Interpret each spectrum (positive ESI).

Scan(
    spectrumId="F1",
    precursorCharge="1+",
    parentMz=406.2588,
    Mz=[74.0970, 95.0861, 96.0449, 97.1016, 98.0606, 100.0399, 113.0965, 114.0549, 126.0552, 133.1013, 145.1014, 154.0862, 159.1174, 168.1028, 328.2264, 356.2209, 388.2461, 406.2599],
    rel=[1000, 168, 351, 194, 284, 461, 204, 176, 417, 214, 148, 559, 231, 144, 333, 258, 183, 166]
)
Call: The ion is C23H36NO5+. (p = 0.98). It comes off at 7.8 min.
Fragment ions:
m/z 74.0970 C4H12N+
m/z 95.0861 C7H11+
m/z 96.0449 C5H6NO+
m/z 97.1016 C7H13+
m/z 98.0606 C5H8NO+
m/z 100.0399 C4H6NO2+
m/z 113.0965 C7H13O+
m/z 114.0549 C5H8NO2+
m/z 126.0552 C6H8NO2+
m/z 133.1013 C10H13+
m/z 145.1014 C11H13+
m/z 154.0862 C8H12NO2+
m/z 159.1174 C12H15+
m/z 168.1028 C9H14NO2+
m/z 406.2599 C23H36NO5+ precursor

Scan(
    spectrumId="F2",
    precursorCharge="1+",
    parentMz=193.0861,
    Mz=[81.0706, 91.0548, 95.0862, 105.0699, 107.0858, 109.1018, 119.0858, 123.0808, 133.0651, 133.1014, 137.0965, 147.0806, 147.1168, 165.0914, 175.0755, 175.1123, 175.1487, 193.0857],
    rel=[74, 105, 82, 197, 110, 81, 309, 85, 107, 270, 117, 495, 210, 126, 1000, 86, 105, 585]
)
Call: C11H13O3+; most likely C11H12O3 as [M+H]+. No structure assigned. (p = 0.81). It comes off at 8.0 min.
Fragment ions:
m/z 81.0706 C6H9+
m/z 91.0548 C7H7+
m/z 95.0862 C7H11+ (C4H2O3 lost)
m/z 105.0699 C8H9+ (C3H4O3 lost)
m/z 107.0858 C8H11+ (C3H2O3 lost)
m/z 109.1018 C8H13+ (C3O3 lost)
m/z 119.0858 C9H11+ (C2H2O3 lost)
m/z 123.0808 C8H11O+ (C3H2O2 lost)
m/z 133.0651 C9H9O+ (C2H4O2 lost)
m/z 137.0965 C9H13O+ (C2O2 lost)
m/z 147.0806 C10H11O+ (CH2O2 lost)
m/z 165.0914 C10H13O2+ (CO lost)
m/z 175.0755 C11H11O2+ (H2O lost)
m/z 193.0857 C11H13O3+ precursor

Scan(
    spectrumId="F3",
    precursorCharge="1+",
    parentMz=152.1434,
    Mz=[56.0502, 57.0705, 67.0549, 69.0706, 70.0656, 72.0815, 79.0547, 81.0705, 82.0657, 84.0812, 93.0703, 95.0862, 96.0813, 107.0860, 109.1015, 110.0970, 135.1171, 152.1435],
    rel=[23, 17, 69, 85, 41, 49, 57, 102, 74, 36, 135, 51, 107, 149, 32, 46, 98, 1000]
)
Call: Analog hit: 10-Hydroxydecanoic acid | O=C(O)CCCCCCCCCO | [M+H-2H2O]+ | delta -0.9840 | +HN -O. (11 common, 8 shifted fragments) Ion formula C10H18N+. Reads as O replaced by NH (such as acid to amide). The formula is firmer than the structure. It comes off at 6.7 min.
Fragment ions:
m/z 56.0502 C3H6N+ (C7H12 lost)
m/z 57.0705 C4H9+ (C6H9N lost)
m/z 67.0549 C5H7+ (C5H11N lost)
m/z 69.0706 C5H9+ (C5H9N lost)
m/z 70.0656 C4H8N+ (C6H10 lost)
m/z 79.0547 C6H7+ (C4H11N lost)
m/z 81.0705 C6H9+ (C4H9N lost)
m/z 82.0657 C5H8N+ (C5H10 lost)
m/z 84.0812 C5H10N+ (C5H8 lost)
m/z 93.0703 C7H9+ (C3H9N lost)
m/z 95.0862 C7H11+ (C3H7N lost)
m/z 96.0813 C6H10N+ (C4H8 lost)
m/z 107.0860 C8H11+ (C2H7N lost)
m/z 109.1015 C8H13+ (C2H5N lost)
m/z 110.0970 C7H12N+ (C3H6 lost)
m/z 135.1171 C10H15+ (NH3 lost)
m/z 152.1435 C10H18N+ precursor

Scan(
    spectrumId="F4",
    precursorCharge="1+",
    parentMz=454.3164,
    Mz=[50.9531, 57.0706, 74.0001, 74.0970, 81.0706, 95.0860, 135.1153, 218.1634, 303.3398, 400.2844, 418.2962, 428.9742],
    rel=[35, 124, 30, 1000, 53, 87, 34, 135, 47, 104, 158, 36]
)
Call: The ion is C25H44NO6+. (p = 0.98). It comes off at 8.6 min.
Fragment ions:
m/z 57.0706 C4H9+
m/z 74.0970 C4H12N+
m/z 81.0706 C6H9+
m/z 95.0860 C7H11+
m/z 418.2962 C25H40NO4+ (2 H2O lost)

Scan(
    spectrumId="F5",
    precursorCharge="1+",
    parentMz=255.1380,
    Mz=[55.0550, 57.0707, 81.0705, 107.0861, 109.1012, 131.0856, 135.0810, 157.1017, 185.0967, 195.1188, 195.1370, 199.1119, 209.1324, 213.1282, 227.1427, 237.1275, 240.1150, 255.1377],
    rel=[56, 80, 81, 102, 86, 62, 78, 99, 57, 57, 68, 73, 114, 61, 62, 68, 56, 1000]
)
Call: The ion is C17H19O2+. (p = 0.98). It comes off at 8.2 min.
Fragment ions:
m/z 55.0550 C4H7+
m/z 57.0707 C4H9+
m/z 81.0705 C6H9+
m/z 107.0861 C8H11+
m/z 109.1012 C8H13+
m/z 131.0856 C10H11+
m/z 135.0810 C9H11O+
m/z 157.1017 C12H13+ (C5H6O2 lost)
m/z 185.0967 C13H13O+ (C4H6O lost)
m/z 199.1119 C14H15O+ (C3H4O lost)
m/z 209.1324 C16H17+ (CH2O2 lost)
m/z 213.1282 C15H17O+ (C2H2O lost)
m/z 227.1427 C16H19O+ (CO lost)
m/z 237.1275 C17H17O+ (H2O lost)
m/z 240.1150 C16H16O2+•
m/z 255.1377 C17H19O2+ precursor

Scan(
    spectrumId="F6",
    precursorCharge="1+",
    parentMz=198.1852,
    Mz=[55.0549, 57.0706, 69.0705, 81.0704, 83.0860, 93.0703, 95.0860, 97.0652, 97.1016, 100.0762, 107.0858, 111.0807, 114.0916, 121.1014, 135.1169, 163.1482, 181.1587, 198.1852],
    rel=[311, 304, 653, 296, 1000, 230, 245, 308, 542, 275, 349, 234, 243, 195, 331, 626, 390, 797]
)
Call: The ion is C12H24NO+. Likely class: Fatty Acyls. (p = 1.00). It comes off at 6.8 min.
Fragment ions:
m/z 55.0549 C4H7+
m/z 57.0706 C4H9+
m/z 69.0705 C5H9+
m/z 81.0704 C6H9+
m/z 83.0860 C6H11+
m/z 93.0703 C7H9+
m/z 95.0860 C7H11+
m/z 97.0652 C6H9O+
m/z 97.1016 C7H13+
m/z 100.0762 C5H10NO+ (C7H14 lost)
m/z 107.0858 C8H11+ (C4H13NO lost)
m/z 111.0807 C7H11O+ (C5H13N lost)
m/z 114.0916 C6H12NO+ (C6H12 lost)
m/z 121.1014 C9H13+ (C3H11NO lost)
m/z 135.1169 C10H15+ (C2H9NO lost)
m/z 163.1482 C12H19+ (H2O + NH3 lost)
m/z 181.1587 C12H21O+ (NH3 lost)
m/z 198.1852 C12H24NO+ precursor

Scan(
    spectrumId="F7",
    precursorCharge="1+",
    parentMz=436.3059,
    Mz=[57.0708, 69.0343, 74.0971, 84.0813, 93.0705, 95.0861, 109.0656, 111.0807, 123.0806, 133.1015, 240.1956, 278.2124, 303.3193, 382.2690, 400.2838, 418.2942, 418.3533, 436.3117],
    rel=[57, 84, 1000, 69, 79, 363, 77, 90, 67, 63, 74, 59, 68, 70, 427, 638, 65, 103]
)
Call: The ion is C25H42NO5+. (p = 0.99). It comes off at 8.6 min.
Fragment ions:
m/z 57.0708 C4H9+
m/z 69.0343 C4H5O+
m/z 74.0971 C4H12N+
m/z 84.0813 C5H10N+
m/z 93.0705 C7H9+
m/z 95.0861 C7H11+
m/z 109.0656 C7H9O+
m/z 111.0807 C7H11O+
m/z 123.0806 C8H11O+
m/z 133.1015 C10H13+
m/z 240.1956 C14H26NO2+
m/z 278.2124 C17H28NO2+
m/z 436.3117 C25H42NO5+ precursor

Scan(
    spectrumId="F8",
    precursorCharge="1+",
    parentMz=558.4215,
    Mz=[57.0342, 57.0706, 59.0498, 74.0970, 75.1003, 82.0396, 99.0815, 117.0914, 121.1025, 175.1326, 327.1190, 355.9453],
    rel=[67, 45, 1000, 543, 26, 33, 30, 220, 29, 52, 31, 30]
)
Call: The ion is C27H60NO10+. Likely class: Organooxygen compounds. (p = 0.97). It comes off at 7.7 min.
Fragment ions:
m/z 57.0342 C3H5O+
m/z 57.0706 C4H9+
m/z 59.0498 C3H7O+
m/z 117.0914 C6H13O2+
m/z 175.1326 C9H19O3+

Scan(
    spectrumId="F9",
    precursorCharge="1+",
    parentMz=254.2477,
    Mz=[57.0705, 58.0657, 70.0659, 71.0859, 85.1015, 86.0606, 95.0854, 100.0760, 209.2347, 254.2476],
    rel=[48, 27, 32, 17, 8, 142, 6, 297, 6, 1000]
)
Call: The ion is C16H32NO+. (p = 0.99). It comes off at 7.2 min.
Fragment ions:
m/z 57.0705 C4H9+
m/z 58.0657 C3H8N+
m/z 70.0659 C4H8N+
m/z 71.0859 C5H11+
m/z 86.0606 C4H8NO+
m/z 100.0760 C5H10NO+
m/z 254.2476 C16H32NO+ precursor

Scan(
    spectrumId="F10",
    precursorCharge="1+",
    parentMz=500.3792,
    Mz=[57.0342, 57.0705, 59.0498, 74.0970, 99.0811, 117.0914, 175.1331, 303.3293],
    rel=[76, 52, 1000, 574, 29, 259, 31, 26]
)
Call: The ion is C24H54NO9+. Likely class: Organooxygen compounds. (p = 0.97). It comes off at 7.0 min.
Fragment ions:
m/z 57.0342 C3H5O+
m/z 57.0705 C4H9+
m/z 59.0498 C3H7O+
m/z 117.0914 C6H13O2+

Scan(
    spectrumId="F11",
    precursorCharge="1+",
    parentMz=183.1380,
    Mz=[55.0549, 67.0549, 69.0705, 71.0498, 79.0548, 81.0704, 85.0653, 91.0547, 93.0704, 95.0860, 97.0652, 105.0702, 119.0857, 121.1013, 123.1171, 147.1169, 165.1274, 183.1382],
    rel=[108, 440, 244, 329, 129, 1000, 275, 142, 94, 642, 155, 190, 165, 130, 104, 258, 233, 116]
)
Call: The ion is C11H19O2+. (p = 1.00). It comes off at 6.9 min.
Fragment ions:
m/z 55.0549 C4H7+
m/z 67.0549 C5H7+
m/z 69.0705 C5H9+
m/z 71.0498 C4H7O+
m/z 79.0548 C6H7+
m/z 81.0704 C6H9+
m/z 85.0653 C5H9O+ (C6H10O lost)
m/z 91.0547 C7H7+ (C4H12O2 lost)
m/z 93.0704 C7H9+ (C4H10O2 lost)
m/z 95.0860 C7H11+ (C4H8O2 lost)
m/z 97.0652 C6H9O+ (C5H10O lost)
m/z 105.0702 C8H9+ (C3H10O2 lost)
m/z 119.0857 C9H11+ (C2H8O2 lost)
m/z 121.1013 C9H13+ (C2H6O2 lost)
m/z 123.1171 C9H15+ (C2H4O2 lost)
m/z 147.1169 C11H15+ (2 H2O lost)
m/z 165.1274 C11H17O+ (H2O lost)
m/z 183.1382 C11H19O2+ precursor

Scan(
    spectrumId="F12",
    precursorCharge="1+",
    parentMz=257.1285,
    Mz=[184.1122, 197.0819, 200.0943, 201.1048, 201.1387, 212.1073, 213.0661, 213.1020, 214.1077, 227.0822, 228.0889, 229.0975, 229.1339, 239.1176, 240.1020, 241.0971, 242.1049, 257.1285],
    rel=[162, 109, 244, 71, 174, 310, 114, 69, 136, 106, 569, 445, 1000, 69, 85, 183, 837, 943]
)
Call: The ion is C15H17N2O2+. (p = 1.00). It comes off at 6.6 min.
Fragment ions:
m/z 184.1122 C13H14N+ (C2H3NO2 lost)
m/z 200.0943 C12H12N2O+•
m/z 201.1387 C13H17N2+ (C2O2 lost)
m/z 212.1073 C14H14NO+ (CH3NO lost)
m/z 213.0661 C12H9N2O2+ (C3H8 lost)
m/z 213.1020 C13H13N2O+ (C2H4O lost)
m/z 227.0822 C13H11N2O2+ (C2H6 lost)
m/z 229.0975 C13H13N2O2+ (C2H4 lost)
m/z 229.1339 C14H17N2O+ (CO lost)
m/z 239.1176 C15H15N2O+ (H2O lost)
m/z 240.1020 C15H14NO2+ (NH3 lost)
m/z 241.0971 C14H13N2O2+ (CH4 lost)
m/z 242.1049 C14H14N2O2+•
m/z 257.1285 C15H17N2O2+ precursor

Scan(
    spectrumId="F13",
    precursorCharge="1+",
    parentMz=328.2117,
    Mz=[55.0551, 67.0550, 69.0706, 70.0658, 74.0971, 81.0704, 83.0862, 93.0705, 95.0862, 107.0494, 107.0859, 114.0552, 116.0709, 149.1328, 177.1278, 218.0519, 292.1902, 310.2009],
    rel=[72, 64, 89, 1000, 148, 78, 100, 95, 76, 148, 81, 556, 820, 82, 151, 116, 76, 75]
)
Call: The ion is C17H30NO5+. Likely class: Carboxylic acids and derivatives. (p = 1.00). It comes off at 7.8 min.
Fragment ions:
m/z 55.0551 C4H7+
m/z 67.0550 C5H7+
m/z 69.0706 C5H9+
m/z 70.0658 C4H8N+
m/z 74.0971 C4H12N+
m/z 81.0704 C6H9+
m/z 83.0862 C6H11+
m/z 93.0705 C7H9+
m/z 95.0862 C7H11+
m/z 107.0494 C7H7O+
m/z 107.0859 C8H11+
m/z 114.0552 C5H8NO2+
m/z 116.0709 C5H10NO2+
m/z 149.1328 C11H17+
m/z 177.1278 C12H17O+

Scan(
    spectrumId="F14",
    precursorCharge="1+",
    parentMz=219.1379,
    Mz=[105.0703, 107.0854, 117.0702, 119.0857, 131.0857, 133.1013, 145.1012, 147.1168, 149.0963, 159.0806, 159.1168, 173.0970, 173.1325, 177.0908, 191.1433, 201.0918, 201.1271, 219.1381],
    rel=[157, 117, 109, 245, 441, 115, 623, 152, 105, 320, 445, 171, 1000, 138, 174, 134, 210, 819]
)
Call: Level 3: related to the [M+H-H2O]+ ion of parthenolide, C=C1C(=O)OC2C1CCC(C)=CCCC1(C)OC21, with -C (-12.0000 Da). 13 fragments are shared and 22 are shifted. That gives C14H19O2+. Treat the relationship as a lead only. It comes off at 7.1 min.
Fragment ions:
m/z 105.0703 C8H9+
m/z 107.0854 C8H11+
m/z 117.0702 C9H9+
m/z 119.0857 C9H11+
m/z 131.0857 C10H11+ (C4H8O2 lost)
m/z 133.1013 C10H13+ (C4H6O2 lost)
m/z 145.1012 C11H13+ (C3H6O2 lost)
m/z 147.1168 C11H15+ (C3H4O2 lost)
m/z 149.0963 C10H13O+ (C4H6O lost)
m/z 159.0806 C11H11O+ (C3H8O lost)
m/z 159.1168 C12H15+ (C2H4O2 lost)
m/z 173.0970 C12H13O+ (C2H6O lost)
m/z 173.1325 C13H17+ (CH2O2 lost)
m/z 177.0908 C11H13O2+ (C3H6 lost)
m/z 191.1433 C13H19O+ (CO lost)
m/z 201.1271 C14H17O+ (H2O lost)
m/z 219.1381 C14H19O2+ precursor

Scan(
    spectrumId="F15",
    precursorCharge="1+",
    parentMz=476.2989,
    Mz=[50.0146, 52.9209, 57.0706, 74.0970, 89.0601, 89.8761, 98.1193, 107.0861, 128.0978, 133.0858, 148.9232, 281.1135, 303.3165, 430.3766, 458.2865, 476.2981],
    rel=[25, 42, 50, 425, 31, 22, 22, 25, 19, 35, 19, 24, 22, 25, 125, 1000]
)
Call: The ion is C25H43NNaO6+. This ion alone may not settle the call. (p = 0.95). It comes off at 8.6 min.
Fragment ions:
m/z 57.0706 C4H9+
m/z 74.0970 C4H12N+
m/z 107.0861 C8H11+
m/z 476.2981 C25H43NNaO6+ precursor

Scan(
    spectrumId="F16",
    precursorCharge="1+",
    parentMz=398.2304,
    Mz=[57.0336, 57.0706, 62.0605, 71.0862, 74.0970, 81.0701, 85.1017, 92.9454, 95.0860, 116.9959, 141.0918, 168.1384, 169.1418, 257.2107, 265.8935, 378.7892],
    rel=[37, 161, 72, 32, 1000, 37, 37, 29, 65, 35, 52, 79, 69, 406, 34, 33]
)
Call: [M+H]+ of LPE 12:0, C17H36NO7P (rule-based lipid annotation). It comes off at 8.0 min.
Fragment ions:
m/z 57.0706 C4H9+
m/z 62.0605 C2H8NO+
m/z 74.0970 C4H12N+
m/z 95.0860 C7H11+
m/z 141.0918 C8H13O2+
m/z 168.1384 C10H18NO+

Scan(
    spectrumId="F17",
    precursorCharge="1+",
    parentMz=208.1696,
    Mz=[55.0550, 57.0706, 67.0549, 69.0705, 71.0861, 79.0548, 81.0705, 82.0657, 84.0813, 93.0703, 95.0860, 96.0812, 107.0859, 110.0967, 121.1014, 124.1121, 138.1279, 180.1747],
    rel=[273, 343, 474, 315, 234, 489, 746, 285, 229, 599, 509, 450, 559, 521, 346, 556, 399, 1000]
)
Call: The ion is C13H22NO+. (p = 0.97). It comes off at 6.8 min.
Fragment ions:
m/z 55.0550 C4H7+
m/z 57.0706 C4H9+
m/z 67.0549 C5H7+
m/z 69.0705 C5H9+
m/z 71.0861 C5H11+
m/z 79.0548 C6H7+
m/z 81.0705 C6H9+
m/z 82.0657 C5H8N+
m/z 84.0813 C5H10N+
m/z 93.0703 C7H9+
m/z 95.0860 C7H11+
m/z 96.0812 C6H10N+
m/z 107.0859 C8H11+
m/z 110.0967 C7H12N+ (C6H10O lost)
m/z 121.1014 C9H13+ (C4H9NO lost)
m/z 124.1121 C8H14N+ (C5H8O lost)
m/z 138.1279 C9H16N+ (C4H6O lost)
m/z 180.1747 C12H22N+ (CO lost)

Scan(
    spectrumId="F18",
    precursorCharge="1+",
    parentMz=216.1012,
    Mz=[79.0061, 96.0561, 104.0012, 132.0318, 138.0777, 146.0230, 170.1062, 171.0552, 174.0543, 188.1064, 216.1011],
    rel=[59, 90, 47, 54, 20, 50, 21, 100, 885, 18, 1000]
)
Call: [M+H]+ of Atrazine (C8H14ClN5); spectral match. CCNc1nc(Cl)nc(NC(C)C)n1. Belongs to Organoheterocyclic compounds > Triazines. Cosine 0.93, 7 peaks. It comes off at 6.8 min.
Fragment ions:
m/z 96.0561 C4H6N3+
m/z 132.0318 C4H7ClN3+ (C4H8N2 lost)
m/z 138.0777 C5H8N5+ (C3H7Cl lost)
m/z 174.0543 C5H9ClN5+ (C3H6 lost)
m/z 216.1011 C8H15ClN5+ precursor

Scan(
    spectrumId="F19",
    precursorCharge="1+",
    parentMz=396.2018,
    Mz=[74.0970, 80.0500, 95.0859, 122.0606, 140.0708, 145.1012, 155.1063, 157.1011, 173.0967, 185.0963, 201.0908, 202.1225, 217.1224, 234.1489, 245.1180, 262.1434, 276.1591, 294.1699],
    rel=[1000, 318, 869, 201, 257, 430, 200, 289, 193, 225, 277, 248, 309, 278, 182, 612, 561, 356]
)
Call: The ion is C20H30NO7+. Likely class: Carboxylic acids and derivatives. (p = 1.00). It comes off at 7.4 min.
Fragment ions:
m/z 74.0970 C4H12N+
m/z 80.0500 C5H6N+
m/z 95.0859 C7H11+
m/z 122.0606 C7H8NO+
m/z 140.0708 C7H10NO2+
m/z 145.1012 C11H13+
m/z 155.1063 C9H15O2+
m/z 157.1011 C12H13+
m/z 173.0967 C12H13O+
m/z 185.0963 C13H13O+
m/z 201.0908 C13H13O2+
m/z 202.1225 C13H16NO+
m/z 217.1224 C14H17O2+
m/z 234.1489 C14H20NO2+
m/z 245.1180 C15H17O3+
m/z 294.1699 C16H24NO4+

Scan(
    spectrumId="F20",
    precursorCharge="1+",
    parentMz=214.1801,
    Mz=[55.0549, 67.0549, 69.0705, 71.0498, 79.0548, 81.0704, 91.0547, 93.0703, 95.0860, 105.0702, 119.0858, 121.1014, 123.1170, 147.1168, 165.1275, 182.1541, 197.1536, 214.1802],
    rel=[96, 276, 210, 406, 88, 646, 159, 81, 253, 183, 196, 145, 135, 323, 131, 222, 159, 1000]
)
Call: The ion is C12H24NO2+. (p = 1.00). It comes off at 6.9 min.
Fragment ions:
m/z 55.0549 C4H7+
m/z 67.0549 C5H7+
m/z 69.0705 C5H9+
m/z 71.0498 C4H7O+
m/z 79.0548 C6H7+
m/z 81.0704 C6H9+
m/z 91.0547 C7H7+
m/z 93.0703 C7H9+
m/z 95.0860 C7H11+
m/z 105.0702 C8H9+
m/z 119.0858 C9H11+ (C3H13NO2 lost)
m/z 121.1014 C9H13+ (C3H11NO2 lost)
m/z 123.1170 C9H15+ (C3H9NO2 lost)
m/z 147.1168 C11H15+ (CH9NO2 lost)
m/z 165.1275 C11H17O+ (CH7NO lost)
m/z 182.1541 C11H20NO+ (CH4O lost)
m/z 197.1536 C12H21O2+ (NH3 lost)
m/z 214.1802 C12H24NO2+ precursor

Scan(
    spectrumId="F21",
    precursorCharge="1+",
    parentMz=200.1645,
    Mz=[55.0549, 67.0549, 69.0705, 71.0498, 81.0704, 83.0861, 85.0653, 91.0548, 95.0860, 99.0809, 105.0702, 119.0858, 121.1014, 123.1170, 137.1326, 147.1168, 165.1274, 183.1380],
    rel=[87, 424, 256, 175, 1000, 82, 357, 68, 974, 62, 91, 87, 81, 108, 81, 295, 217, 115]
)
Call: The ion is C11H22NO2+. (p = 0.96). It comes off at 6.9 min.
Fragment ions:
m/z 55.0549 C4H7+
m/z 67.0549 C5H7+
m/z 69.0705 C5H9+
m/z 71.0498 C4H7O+
m/z 81.0704 C6H9+
m/z 83.0861 C6H11+
m/z 85.0653 C5H9O+
m/z 91.0548 C7H7+
m/z 95.0860 C7H11+
m/z 99.0809 C6H11O+
m/z 105.0702 C8H9+ (C3H13NO2 lost)
m/z 119.0858 C9H11+ (C2H11NO2 lost)
m/z 121.1014 C9H13+ (C2H9NO2 lost)
m/z 123.1170 C9H15+ (C2H7NO2 lost)
m/z 137.1326 C10H17+ (CH5NO2 lost)
m/z 147.1168 C11H15+ (2 H2O + NH3 lost)
m/z 165.1274 C11H17O+ (H2O + NH3 lost)
m/z 183.1380 C11H19O2+ (NH3 lost)

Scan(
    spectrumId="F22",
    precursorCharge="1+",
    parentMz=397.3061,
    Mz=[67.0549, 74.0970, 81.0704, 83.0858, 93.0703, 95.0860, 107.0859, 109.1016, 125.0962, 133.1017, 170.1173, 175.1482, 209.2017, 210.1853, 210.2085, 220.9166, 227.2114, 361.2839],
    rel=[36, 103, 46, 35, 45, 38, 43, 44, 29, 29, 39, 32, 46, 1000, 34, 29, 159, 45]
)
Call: C22H41N2O4+; most likely C22H40N2O4 as [M+H]+. No structure assigned. (p = 0.82). It comes off at 7.2 min.
Fragment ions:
m/z 74.0970 C4H12N+
m/z 81.0704 C6H9+
m/z 93.0703 C7H9+
m/z 107.0859 C8H11+
m/z 109.1016 C8H13+
m/z 209.2017 C13H25N2+
m/z 210.1853 C13H24NO+

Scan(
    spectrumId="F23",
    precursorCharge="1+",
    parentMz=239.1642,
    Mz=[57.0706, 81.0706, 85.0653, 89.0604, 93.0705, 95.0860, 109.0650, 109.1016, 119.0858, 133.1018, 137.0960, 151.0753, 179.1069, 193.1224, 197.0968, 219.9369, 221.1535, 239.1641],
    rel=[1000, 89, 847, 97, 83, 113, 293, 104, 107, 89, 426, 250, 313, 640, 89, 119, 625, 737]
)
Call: C14H23O3+; most likely C14H22O3 as [M+H]+. No structure assigned. (p = 0.94). It comes off at 8.3 min.
Fragment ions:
m/z 57.0706 C4H9+
m/z 81.0706 C6H9+
m/z 85.0653 C5H9O+
m/z 93.0705 C7H9+
m/z 95.0860 C7H11+
m/z 109.0650 C7H9O+
m/z 109.1016 C8H13+
m/z 119.0858 C9H11+
m/z 133.1018 C10H13+
m/z 137.0960 C9H13O+
m/z 151.0753 C9H11O2+ (C5H12O lost)
m/z 179.1069 C11H15O2+ (C3H8O lost)
m/z 193.1224 C12H17O2+ (C2H6O lost)
m/z 221.1535 C14H21O2+ (H2O lost)
m/z 239.1641 C14H23O3+ precursor

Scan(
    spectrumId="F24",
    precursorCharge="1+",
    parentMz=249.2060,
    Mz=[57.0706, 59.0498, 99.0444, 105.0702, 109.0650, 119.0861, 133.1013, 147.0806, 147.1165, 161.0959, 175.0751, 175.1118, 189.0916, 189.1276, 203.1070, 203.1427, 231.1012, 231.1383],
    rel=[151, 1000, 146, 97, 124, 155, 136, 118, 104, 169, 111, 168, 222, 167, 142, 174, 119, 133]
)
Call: C13H29O4+; most likely C13H28O4 as [M+H]+. No structure assigned. Likely class: Organooxygen compounds. (p = 0.94). It comes off at 7.2 min.
Fragment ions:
m/z 57.0706 C4H9+
m/z 59.0498 C3H7O+
m/z 99.0444 C5H7O2+
m/z 105.0702 C8H9+
m/z 109.0650 C7H9O+
m/z 119.0861 C9H11+
m/z 133.1013 C10H13+
m/z 147.1165 C11H15+

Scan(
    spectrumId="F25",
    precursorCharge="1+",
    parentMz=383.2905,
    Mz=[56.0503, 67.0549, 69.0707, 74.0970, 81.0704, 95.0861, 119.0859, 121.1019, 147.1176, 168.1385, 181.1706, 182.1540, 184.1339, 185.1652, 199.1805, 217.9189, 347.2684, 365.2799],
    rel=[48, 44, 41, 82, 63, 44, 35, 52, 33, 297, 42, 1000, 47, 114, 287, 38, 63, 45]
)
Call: C21H39N2O4+; most likely C21H38N2O4 as [M+H]+. No structure assigned. (p = 0.84). It comes off at 7.4 min.
Fragment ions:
m/z 56.0503 C3H6N+
m/z 67.0549 C5H7+
m/z 69.0707 C5H9+
m/z 74.0970 C4H12N+
m/z 81.0704 C6H9+
m/z 95.0861 C7H11+
m/z 121.1019 C9H13+
m/z 168.1385 C10H18NO+
m/z 181.1706 C11H21N2+
m/z 182.1540 C11H20NO+
m/z 184.1339 C10H18NO2+
m/z 185.1652 C10H21N2O+
m/z 199.1805 C11H23N2O+
m/z 365.2799 C21H37N2O3+ (H2O lost)

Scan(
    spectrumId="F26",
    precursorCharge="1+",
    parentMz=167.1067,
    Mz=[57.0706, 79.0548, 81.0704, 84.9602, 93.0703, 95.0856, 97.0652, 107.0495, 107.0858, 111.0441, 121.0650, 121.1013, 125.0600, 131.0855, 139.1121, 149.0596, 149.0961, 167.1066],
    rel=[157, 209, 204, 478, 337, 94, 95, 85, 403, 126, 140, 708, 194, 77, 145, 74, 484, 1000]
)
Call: The ion is C10H15O2+. (p = 1.00). It comes off at 6.9 min.
Fragment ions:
m/z 57.0706 C4H9+
m/z 79.0548 C6H7+ (C4H8O2 lost)
m/z 81.0704 C6H9+ (C4H6O2 lost)
m/z 93.0703 C7H9+ (C3H6O2 lost)
m/z 95.0856 C7H11+ (C3H4O2 lost)
m/z 97.0652 C6H9O+ (C4H6O lost)
m/z 107.0495 C7H7O+ (C3H8O lost)
m/z 107.0858 C8H11+ (C2H4O2 lost)
m/z 111.0441 C6H7O2+ (C4H8 lost)
m/z 121.0650 C8H9O+ (C2H6O lost)
m/z 121.1013 C9H13+ (CH2O2 lost)
m/z 125.0600 C7H9O2+ (C3H6 lost)
m/z 131.0855 C10H11+ (2 H2O lost)
m/z 139.1121 C9H15O+ (CO lost)
m/z 149.0961 C10H13O+ (H2O lost)
m/z 167.1066 C10H15O2+ precursor

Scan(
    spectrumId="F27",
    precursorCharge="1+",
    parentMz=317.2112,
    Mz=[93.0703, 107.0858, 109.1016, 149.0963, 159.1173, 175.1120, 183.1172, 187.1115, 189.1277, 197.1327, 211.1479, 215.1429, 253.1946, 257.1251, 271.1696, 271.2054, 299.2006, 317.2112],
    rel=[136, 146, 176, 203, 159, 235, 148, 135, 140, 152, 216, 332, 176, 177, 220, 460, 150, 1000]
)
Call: The ion is C20H29O3+. (p = 1.00). It comes off at 7.8 min.
Ranked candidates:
CC(C)C1C=CC2=C(CCC3C(C)(C(=O)O)CCCC23C)C1=O as [M+H]+, p=7%
7-oxo-13-epi-pimara-8,15-dien-18-oic acid, C=CC1(C)CCC2=C(C1)C(=O)CC1C(C)(C(=O)O)CCCC21C as [M+H]+, p=7%
CC(C)C1(O)C=C2C(=O)CC3C(C)(C(=O)O)CCCC3(C)C2CC1 as [M+H-H2O]+, p=5%
C=C1C(=O)C23CCC4C(C)(C(=O)O)CCCC4(C)C2CCC1C3 as [M+H]+, p=3%
C=CC1(C)CCC2=C(CCC3C(C)(C(=O)O)CCCC23C)C1=O as [M+H]+, p=3%
not listed, p=75%
Fragment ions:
m/z 93.0703 C7H9+
m/z 107.0858 C8H11+
m/z 109.1016 C8H13+
m/z 149.0963 C10H13O+
m/z 159.1173 C12H15+
m/z 175.1120 C12H15O+
m/z 183.1172 C14H15+
m/z 187.1115 C13H15O+
m/z 189.1277 C13H17O+
m/z 197.1327 C15H17+
m/z 211.1479 C16H19+
m/z 215.1429 C15H19O+
m/z 271.1696 C18H23O2+ (C2H6O lost)
m/z 271.2054 C19H27O+ (CH2O2 lost)
m/z 299.2006 C20H27O2+ (H2O lost)
m/z 317.2112 C20H29O3+ precursor

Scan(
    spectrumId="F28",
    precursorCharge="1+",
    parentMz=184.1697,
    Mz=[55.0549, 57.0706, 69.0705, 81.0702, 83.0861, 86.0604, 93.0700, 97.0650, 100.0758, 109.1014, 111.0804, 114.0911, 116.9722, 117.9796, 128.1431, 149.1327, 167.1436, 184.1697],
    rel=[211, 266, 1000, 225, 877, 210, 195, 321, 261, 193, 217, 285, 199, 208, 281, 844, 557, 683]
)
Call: The ion is C11H22NO+. (p = 0.99). It comes off at 8.3 min.
Fragment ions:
m/z 55.0549 C4H7+
m/z 57.0706 C4H9+
m/z 69.0705 C5H9+
m/z 81.0702 C6H9+
m/z 83.0861 C6H11+
m/z 86.0604 C4H8NO+ (C7H14 lost)
m/z 93.0700 C7H9+ (C4H13NO lost)
m/z 97.0650 C6H9O+ (C5H13N lost)
m/z 100.0758 C5H10NO+ (C6H12 lost)
m/z 109.1014 C8H13+ (C3H9NO lost)
m/z 111.0804 C7H11O+ (C4H11N lost)
m/z 114.0911 C6H12NO+ (C5H10 lost)
m/z 128.1431 C8H18N+ (C3H4O lost)
m/z 149.1327 C11H17+ (H2O + NH3 lost)
m/z 167.1436 C11H19O+ (NH3 lost)
m/z 184.1697 C11H22NO+ precursor

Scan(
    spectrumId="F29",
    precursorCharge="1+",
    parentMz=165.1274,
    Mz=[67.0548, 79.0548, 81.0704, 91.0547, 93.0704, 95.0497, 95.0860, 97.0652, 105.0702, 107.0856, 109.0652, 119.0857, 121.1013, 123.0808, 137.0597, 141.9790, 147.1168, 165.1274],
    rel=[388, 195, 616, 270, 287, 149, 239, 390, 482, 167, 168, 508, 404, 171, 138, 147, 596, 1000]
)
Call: The ion is C11H17O+. Likely class: Organooxygen compounds. (p = 1.00). It comes off at 6.9 min.
Fragment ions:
m/z 67.0548 C5H7+ (C6H10O lost)
m/z 79.0548 C6H7+ (C5H10O lost)
m/z 81.0704 C6H9+ (C5H8O lost)
m/z 91.0547 C7H7+ (C4H10O lost)
m/z 93.0704 C7H9+ (C4H8O lost)
m/z 95.0497 C6H7O+ (C5H10 lost)
m/z 95.0860 C7H11+ (C4H6O lost)
m/z 97.0652 C6H9O+ (C5H8 lost)
m/z 105.0702 C8H9+ (C3H8O lost)
m/z 107.0856 C8H11+ (C3H6O lost)
m/z 109.0652 C7H9O+ (C4H8 lost)
m/z 119.0857 C9H11+ (C2H6O lost)
m/z 121.1013 C9H13+ (C2H4O lost)
m/z 123.0808 C8H11O+ (C3H6 lost)
m/z 147.1168 C11H15+ (H2O lost)
m/z 165.1274 C11H17O+ precursor

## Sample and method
Source given for the study: environmental samples
Instrument: Q Exactive HF
Preparation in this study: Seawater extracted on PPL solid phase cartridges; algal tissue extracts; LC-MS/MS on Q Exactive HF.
Extract: PPL solid phase extraction
Setting: kelp forest site 2
Water position: Mid_water
Material: seawater dissolved organic matter
Data set: Non-targeted Metabolomics from Kelp Forest Dissolved Organic Matter
